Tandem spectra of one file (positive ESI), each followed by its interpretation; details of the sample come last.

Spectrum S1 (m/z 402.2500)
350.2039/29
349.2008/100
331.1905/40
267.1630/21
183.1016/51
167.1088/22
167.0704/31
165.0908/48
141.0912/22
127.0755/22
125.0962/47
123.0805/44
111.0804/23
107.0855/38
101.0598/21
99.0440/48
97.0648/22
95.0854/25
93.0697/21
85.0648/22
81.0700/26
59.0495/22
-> The ion is C20H36NO7+. tR 200 s.
Assigned peaks: m/z 59.0495 C3H7O+; m/z 81.0700 C6H9+; m/z 85.0648 C5H9O+; m/z 93.0697 C7H9+; m/z 95.0854 C7H11+; m/z 97.0648 C6H9O+; m/z 99.0440 C5H7O2+; m/z 101.0598 C5H9O2+; m/z 107.0855 C8H11+; m/z 111.0804 C7H11O+; m/z 127.0755 C7H11O2+; m/z 141.0912 C8H13O2+; m/z 165.0908 C10H13O2+; m/z 167.0704 C9H11O3+; m/z 183.1016 C10H15O3+; m/z 331.1905 C20H27O4+ (loss of H9NO3); m/z 349.2008 C20H29O5+ (loss of 2 H2O + NH3)

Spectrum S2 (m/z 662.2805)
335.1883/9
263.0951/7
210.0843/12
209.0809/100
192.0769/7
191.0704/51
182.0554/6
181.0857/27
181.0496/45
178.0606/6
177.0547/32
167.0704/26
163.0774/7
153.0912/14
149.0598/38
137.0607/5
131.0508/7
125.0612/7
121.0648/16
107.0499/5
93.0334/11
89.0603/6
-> C33H44NO13+; most likely C33H40O13 as [M+NH4]+. No structure assigned. tR 203 s.
Assigned peaks: m/z 89.0603 C4H9O2+; m/z 93.0334 C6H5O+; m/z 107.0499 C7H7O+; m/z 121.0648 C8H9O+; m/z 137.0607 C8H9O2+; m/z 149.0598 C9H9O2+; m/z 153.0912 C9H13O2+; m/z 167.0704 C9H11O3+; m/z 177.0547 C10H9O3+; m/z 181.0496 C9H9O4+; m/z 181.0857 C10H13O3+; m/z 191.0704 C11H11O3+; m/z 209.0809 C11H13O4+

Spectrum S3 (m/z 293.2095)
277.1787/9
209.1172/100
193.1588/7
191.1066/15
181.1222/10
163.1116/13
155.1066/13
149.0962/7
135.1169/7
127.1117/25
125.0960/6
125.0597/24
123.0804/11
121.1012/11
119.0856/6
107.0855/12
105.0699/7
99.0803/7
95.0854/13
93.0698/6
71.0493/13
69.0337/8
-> The ion is C18H29O3+. tR 199 s.
Assigned peaks: m/z 69.0337 C4H5O+; m/z 71.0493 C4H7O+; m/z 93.0698 C7H9+; m/z 95.0854 C7H11+; m/z 99.0803 C6H11O+; m/z 105.0699 C8H9+; m/z 107.0855 C8H11+; m/z 119.0856 C9H11+; m/z 125.0597 C7H9O2+; m/z 127.1117 C8H15O+; m/z 135.1169 C10H15+; m/z 149.0962 C10H13O+; m/z 155.1066 C9H15O2+; m/z 163.1116 C11H15O+; m/z 181.1222 C11H17O2+; m/z 191.1066 C12H15O2+; m/z 193.1588 C13H21O+; m/z 209.1172 C12H17O3+ (loss of C6H12); m/z 277.1787 C17H25O3+ (loss of CH4)

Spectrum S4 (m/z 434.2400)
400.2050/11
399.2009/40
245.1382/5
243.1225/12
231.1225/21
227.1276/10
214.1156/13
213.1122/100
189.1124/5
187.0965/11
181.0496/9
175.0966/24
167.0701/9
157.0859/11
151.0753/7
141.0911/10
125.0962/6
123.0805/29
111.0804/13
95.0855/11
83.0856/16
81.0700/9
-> C20H36NO9+; most likely C20H32O9 as [M+NH4]+. No structure assigned. tR 205 s.
Assigned peaks: m/z 81.0700 C6H9+; m/z 83.0856 C6H11+; m/z 95.0855 C7H11+; m/z 111.0804 C7H11O+; m/z 141.0911 C8H13O2+; m/z 151.0753 C9H11O2+; m/z 157.0859 C8H13O3+; m/z 167.0701 C9H11O3+; m/z 175.0966 C8H15O4+; m/z 181.0496 C9H9O4+; m/z 187.0965 C9H15O4+; m/z 189.1124 C9H17O4+; m/z 213.1122 C11H17O4+; m/z 227.1276 C12H19O4+; m/z 231.1225 C11H19O5+; m/z 243.1225 C12H19O5+; m/z 245.1382 C12H21O5+; m/z 399.2009 C20H31O8+ (loss of H2O + NH3)

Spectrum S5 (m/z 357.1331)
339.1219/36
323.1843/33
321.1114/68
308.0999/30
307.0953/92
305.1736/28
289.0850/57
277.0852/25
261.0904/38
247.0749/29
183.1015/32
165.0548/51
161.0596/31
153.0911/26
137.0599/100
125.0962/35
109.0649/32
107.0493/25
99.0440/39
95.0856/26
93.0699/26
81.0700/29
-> The ion is C20H21O6+. tR 198 s.
Assigned peaks: m/z 81.0700 C6H9+; m/z 93.0699 C7H9+; m/z 95.0856 C7H11+; m/z 99.0440 C5H7O2+; m/z 107.0493 C7H7O+; m/z 109.0649 C7H9O+; m/z 137.0599 C8H9O2+; m/z 153.0911 C9H13O2+; m/z 161.0596 C10H9O2+; m/z 165.0548 C9H9O3+; m/z 183.1015 C10H15O3+; m/z 247.0749 C17H11O2+; m/z 261.0904 C18H13O2+ (loss of C2H8O4); m/z 277.0852 C18H13O3+ (loss of C2H8O3); m/z 289.0850 C19H13O3+ (loss of CH8O3); m/z 307.0953 C19H15O4+ (loss of CH6O2); m/z 321.1114 C20H17O4+ (loss of 2 H2O); m/z 339.1219 C20H19O5+ (loss of H2O)

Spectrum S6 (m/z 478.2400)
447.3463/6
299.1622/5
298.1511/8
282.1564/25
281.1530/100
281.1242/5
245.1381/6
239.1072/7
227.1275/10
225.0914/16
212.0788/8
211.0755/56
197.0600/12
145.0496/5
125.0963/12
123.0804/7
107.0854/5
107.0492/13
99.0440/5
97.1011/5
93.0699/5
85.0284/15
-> C25H36NO8+; most likely C25H32O8 as [M+NH4]+. No structure assigned. tR 202 s.
Assigned peaks: m/z 85.0284 C4H5O2+; m/z 93.0699 C7H9+; m/z 97.1011 C7H13+; m/z 99.0440 C5H7O2+; m/z 107.0492 C7H7O+; m/z 107.0854 C8H11+; m/z 145.0496 C6H9O4+; m/z 197.0600 C13H9O2+; m/z 211.0755 C14H11O2+; m/z 225.0914 C15H13O2+; m/z 227.1275 C12H19O4+; m/z 239.1072 C16H15O2+; m/z 245.1381 C12H21O5+; m/z 281.1242 C11H21O8+; m/z 281.1530 C19H21O2+; m/z 298.1511 C11H24NO8+; m/z 299.1622 C19H23O3+

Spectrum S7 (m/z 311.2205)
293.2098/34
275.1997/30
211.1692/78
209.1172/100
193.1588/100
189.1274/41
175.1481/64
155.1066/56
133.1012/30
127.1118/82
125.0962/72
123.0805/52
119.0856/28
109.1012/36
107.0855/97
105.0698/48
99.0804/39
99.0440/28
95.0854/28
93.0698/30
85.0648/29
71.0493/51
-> The ion is C18H31O4+. tR 204 s.
Assigned peaks: m/z 71.0493 C4H7O+; m/z 85.0648 C5H9O+; m/z 93.0698 C7H9+; m/z 95.0854 C7H11+; m/z 99.0440 C5H7O2+; m/z 99.0804 C6H11O+; m/z 105.0698 C8H9+; m/z 107.0855 C8H11+; m/z 109.1012 C8H13+; m/z 119.0856 C9H11+; m/z 127.1118 C8H15O+; m/z 133.1012 C10H13+; m/z 155.1066 C9H15O2+; m/z 175.1481 C13H19+; m/z 193.1588 C13H21O+; m/z 209.1172 C12H17O3+; m/z 211.1692 C13H23O2+; m/z 275.1997 C18H27O2+ (loss of 2 H2O); m/z 293.2098 C18H29O3+ (loss of H2O)

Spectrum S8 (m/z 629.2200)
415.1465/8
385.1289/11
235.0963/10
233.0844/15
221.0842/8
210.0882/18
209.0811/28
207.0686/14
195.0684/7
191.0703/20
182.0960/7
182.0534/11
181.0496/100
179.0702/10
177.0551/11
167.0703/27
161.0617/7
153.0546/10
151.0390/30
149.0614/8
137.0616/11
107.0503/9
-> C32H37O13+; most likely C32H36O13 as [M+H]+. No structure assigned. tR 201 s.
Assigned peaks: m/z 107.0503 C7H7O+; m/z 151.0390 C8H7O3+; m/z 153.0546 C8H9O3+; m/z 167.0703 C9H11O3+; m/z 177.0551 C10H9O3+; m/z 179.0702 C10H11O3+; m/z 181.0496 C9H9O4+; m/z 191.0703 C11H11O3+; m/z 209.0811 C11H13O4+; m/z 235.0963 C13H15O4+; m/z 385.1289 C21H21O7+; m/z 415.1465 C15H27O13+

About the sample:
Source: Homo sapiens
Instrument: Q Exactive
Preparation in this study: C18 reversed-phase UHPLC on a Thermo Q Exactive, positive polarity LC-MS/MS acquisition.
Method: C18 RP-UHPLC, positive mode, Q Exactive
Material: feces
Data set: ONR HumanStudy
Accession: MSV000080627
